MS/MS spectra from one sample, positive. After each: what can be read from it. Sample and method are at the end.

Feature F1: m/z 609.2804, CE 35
	174.0915 ... 17 [C11H12NO+]
	192.1018 ... 15 [C11H14NO2+]
	195.0653 ... 135 [C10H11O4+]
	196.0689 ... 11
	224.1283 ... 24 [C12H18NO3+]
	235.1805 ... 958
	236.1283 ... 47 [C13H18NO3+]
	336.1594 ... 18 [C21H22NO3+]
	348.1596 ... 18 [C22H22NO3+]
	365.1862 ... 115 [C22H25N2O3+]
	366.1920 ... 22
	368.1497 ... 71 [C21H22NO5+]
	369.1536 ... 12
	380.1856 ... 17 [C23H26NO4+]
	395.1964 ... 20
	397.2123 ... 821 [C23H29N2O4+]
	398.2159 ... 160
	404.1700 ... 18 [C21H26NO7+]
	413.2073 ... 14 [C23H29N2O5+]
	434.1810 ... 25 [C22H28NO8+]
	436.1967 ... 181 [C22H30NO8+]
	437.2003 ... 30
	448.1965 ... 1000 [C23H30NO8+]
	449.2000 ... 210
	560.2271 ... 10 [C32H34NO8+ loss of CH7NO]
	577.2546 ... 239 [C32H37N2O8+ loss of CH4O]
	578.2578 ... 72
	591.2702 ... 22 [C33H39N2O8+ loss of H2O]
	592.2530 ... 22 [C33H38NO9+ loss of NH3]
ID: [M+H]+ of C33H40N2O9. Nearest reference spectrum Reserpine, C1(OC)C(OC(=O)c2cc(OC)c(OC)c(OC)c2)CC2CN3CCc4c([nH]c5cc(OC)ccc45)C3CC2C1C(=O)OC; the fit is partial, so an isomer is as likely. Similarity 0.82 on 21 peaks. Eluted at 0.4 min.

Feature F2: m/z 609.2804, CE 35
	174.0915 ... 18 [C11H12NO+]
	192.1018 ... 16 [C11H14NO2+]
	195.0653 ... 141 [C10H11O4+ (piece *C(=O)c1cc(OC)c(OC)c(OC)c1)]
	196.0687 ... 13
	224.1284 ... 21 [C12H18NO3+]
	235.1805 ... 596
	236.1284 ... 55 [C13H18NO3+]
	336.1597 ... 17 [C21H22NO3+]
	348.1595 ... 16 [C22H22NO3+]
	365.1862 ... 115 [C22H25N2O3+]
	366.1919 ... 25
	368.1499 ... 70 [C21H22NO5+]
	369.1542 ... 13
	380.1861 ... 15 [C23H26NO4+]
	395.1969 ... 22
	397.2123 ... 838 [C23H29N2O4+]
	398.2159 ... 167
	404.1702 ... 18 [C21H26NO7+]
	413.2073 ... 14 [C23H29N2O5+]
	434.1811 ... 25 [C22H28NO8+]
	436.1967 ... 177 [C22H30NO8+]
	437.2005 ... 30
	448.1965 ... 1000 [C23H30NO8+]
	449.1999 ... 212
	560.2262 ... 12
	577.2546 ... 230 [C32H37N2O8+ loss of CH4O]
	578.2579 ... 77
	591.2714 ... 21 [C33H39N2O8+ loss of H2O]
	592.2534 ... 20 [C33H38NO9+ loss of NH3]
ID: Reserpine, C33H40N2O9, [M+H]+, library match (level 2). SMILES COC(=O)C1C2CC3c4[nH]c5cc(OC)ccc5c4CCN3CC2CC(OC(=O)c2cc(OC)c(OC)c(OC)c2)C1OC. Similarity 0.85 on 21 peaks. Eluted at 0.7 min.

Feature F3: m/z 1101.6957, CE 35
	339.2282 ... 54 [C18H31N2O4+]
	357.2398 ... 15
	372.2286 ... 17
	391.2014 ... 17
	485.3123 ... 118
	486.2930 ... 60 [C22H40N5O7+]
	487.2997 ... 14
	504.3070 ... 38
	514.2911 ... 27
	536.3115 ... 31
	598.3972 ... 24
	607.3496 ... 94
	608.3494 ... 19
	608.4999 ... 15
	609.2806 ... 589
	609.4111 ... 20
	632.3803 ... 36
	637.3960 ... 18
	647.3809 ... 223
	648.3846 ... 54
	665.3914 ... 1000
	666.3939 ... 217
	745.4662 ... 29
	834.5118 ... 37
	859.5317 ... 32
	874.5485 ... 15
	891.5592 ... 48
	892.5557 ... 118
	893.5599 ... 25
	970.6044 ... 28
	988.6122 ... 24
	1043.6545 ... 266 [C57H87N8O10+ loss of C3H6O]
	1044.6575 ... 92
	1073.6985 ... 15
	1083.6854 ... 234 [C60H91N8O10+ loss of H2O]
	1084.6888 ... 102
ID: Aureobasidin A, CCC(C)C1NC(=O)C2CCCN2C(=O)C(Cc2ccccc2)N(C)C(=O)C(Cc2ccccc2)NC(=O)C(C(C)C)N(C)C(=O)C(C(C)CC)OC(=O)C(C(C)(C)O)N(C)C(=O)C(CC(C)C)NC(=O)C(C(C)C)N(C)C1=O or a close isomer (C60H92N8O11, [M+H]+). Likely class: Peptidomimetics. Confidence 1.00. Eluted at 5.3 min.
Ranked candidates for C60H92N8O11 [M+H]+: 0.34 Aureobasidin A, CCC(C)C1NC(=O)C2CCCN2C(=O)C(Cc2ccccc2)N(C)C(=O)C(Cc2ccccc2)NC(=O)C(C(C)C)N(C)C(=O)C(C(C)CC)OC(=O)C(C(C)(C)O)N(C)C(=O)C(CC(C)C)NC(=O)C(C(C)C)N(C)C1=O; 0.14 CCC(C)C1OC(=O)C(C(C)(C)O)N(C)C(=O)C(CC(C)C)NC(=O)C(C(C)C)N(C)C(=O)C(CC(C)C)NC(=O)C2CCCN2C(=O)C(Cc2ccccc2)N(C)C(=O)C(Cc2ccccc2)NC(=O)C(C(C)C)N(C)C1=O; 0.04 CCC(C)C1NC(=O)C2CCN(C2)C(=O)C(Cc2ccccc2)N(C)C(=O)C(Cc2ccccc2)NC(=O)C(C(C)C)N(C)C(=O)C(C(C)CC)OC(=O)C(C(C)(C)O)N(C)C(=O)C(CC(C)C)NC(=O)C(C(C)C)N(C)C1=O; 0.48 something else

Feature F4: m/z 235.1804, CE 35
	86.0964 ... 1000 [C5H12N+]
	179.1065 ... 11
	235.1805 ... 531 [C14H23N2O+ (precursor)]
ID: Ion C14H23N2O+, likely [M+H]+ of C14H22N2O; structure open. Confidence 0.91. Eluted at 7.3 min.

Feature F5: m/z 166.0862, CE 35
	120.0807 ... 1000 [C8H10N+ phenylalanine immonium]
	131.0492 ... 33
	149.0598 ... 30
ID: C9H11NO2, seen as [M+H]+; assigned to Phenylalanine, NC(Cc1ccccc1)C(=O)O. Likely class: Carboxylic acids and derivatives. Confidence 0.93. Eluted at 9.8 min.
Ranked candidates for C9H11NO2 [M+H]+: 0.93 Phenylalanine, NC(Cc1ccccc1)C(=O)O; 0.07 something else

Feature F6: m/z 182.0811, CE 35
	119.0492 ... 17
	123.0441 ... 26
	136.0757 ... 341 [C8H10NO+ loss of CH2O2]
	147.0441 ... 40
	165.0545 ... 1000 [C9H9O3+ loss of NH3]
ID: Ion C9H12NO3+, likely [M+H]+ of C9H11NO3; structure open. Confidence 0.83. Eluted at 11.8 min.
Ranked candidates for C9H11NO3 [M+H]+: 0.32 Tyrosine, NC(Cc1ccc(O)cc1)C(=O)O; 0.04 2-[(2-hydroxyphenyl)methylamino]acetic acid, O=C(O)CNCc1ccccc1O; 0.64 something else

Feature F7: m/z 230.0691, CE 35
	120.0114 ... 20 [C3H6NO2S+]
	126.0220 ... 134 [C2H8NO3S+]
	138.0220 ... 1000 [C3H8NO3S+ loss of C3H8O3]
	164.0376 ... 173 [C5H10NO3S+ loss of CH6O3]
	194.0481 ... 23 [C6H12NO4S+ loss of 2 H2O]
	212.0589 ... 381 [C6H14NO5S+ loss of H2O]
ID: C6H15NO6S, seen as [M+H]+. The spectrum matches TES, O=S(=O)(O)CCNC(CO)(CO)CO (MSI level 2). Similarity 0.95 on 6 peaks. Eluted at 12.8 min.

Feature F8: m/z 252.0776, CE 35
	148.0039 ... 21
	149.0145 ... 904 [C5H6N2NaS+]
	165.0094 ... 625 [C5H6N2NaOS+ loss of C4H9NO]
	178.0410 ... 156 [C6H9N3NaS+ loss of C3H6O2]
	192.0567 ... 36
	193.0044 ... 257 [C6H6N2NaO2S+ loss of C3H9N]
	193.0644 ... 86
	208.0880 ... 1000 [C8H15N3NaS+ loss of CO2]
	219.0437 ... 11
	234.0672 ... 62 [C9H13N3NaOS+ loss of H2O]
	235.1805 ... 454
ID: Ion C9H15N3NaO2S+, likely [M+Na]+ of C9H15N3O2S; structure open. Likely class: Carboxylic acids and derivatives. Confidence 0.94. Eluted at 14.0 min.
Ranked candidates for C9H15N3O2S [M+Na]+: 0.30 Ergothioneine, C[N+](C)(C)C(Cc1cnc([S-])[nH]1)C(=O)O; 0.70 something else

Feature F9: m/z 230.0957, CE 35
	127.0325 ... 128 [C5H7N2S+]
	138.0220 ... 17
	186.1059 ... 1000 [C8H16N3S+ loss of CO2]
ID: The ion is C9H16N3O2S+. Confidence 1.00. Eluted at 14.1 min.

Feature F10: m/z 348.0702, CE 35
	119.0353 ... 55 [C5H3N4+]
	136.0618 ... 1000 [C5H6N5+]
	235.1805 ... 617
ID: The ion is C10H15N5O7P+. Confidence 0.97. Eluted at 19.2 min.
Ranked candidates for C10H14N5O7P [M+H]+: 0.20 2'-Adenylic acid, Nc1ncnc2c1ncn2C1OC(CO)C(O)C1OP(=O)(O)O; 0.80 something else

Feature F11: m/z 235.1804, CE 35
	86.0964 ... 1000 [C5H12N+]
	193.9300 ... 11
	235.1805 ... 906 [C14H23N2O+ (precursor)]
ID: Ion C14H23N2O+, likely [M+H]+ of C14H22N2O; structure open. Confidence 0.92. Eluted at 20.2 min.

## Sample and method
Source given for the study: Synechocystis sp. PCC 6803
Acquired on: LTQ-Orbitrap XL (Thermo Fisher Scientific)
Sample metadata: strain: PCC 6803; organism: Synechocystis sp. PCC 6803
Title: Synechocystis sp. metabolite analysis
Accession: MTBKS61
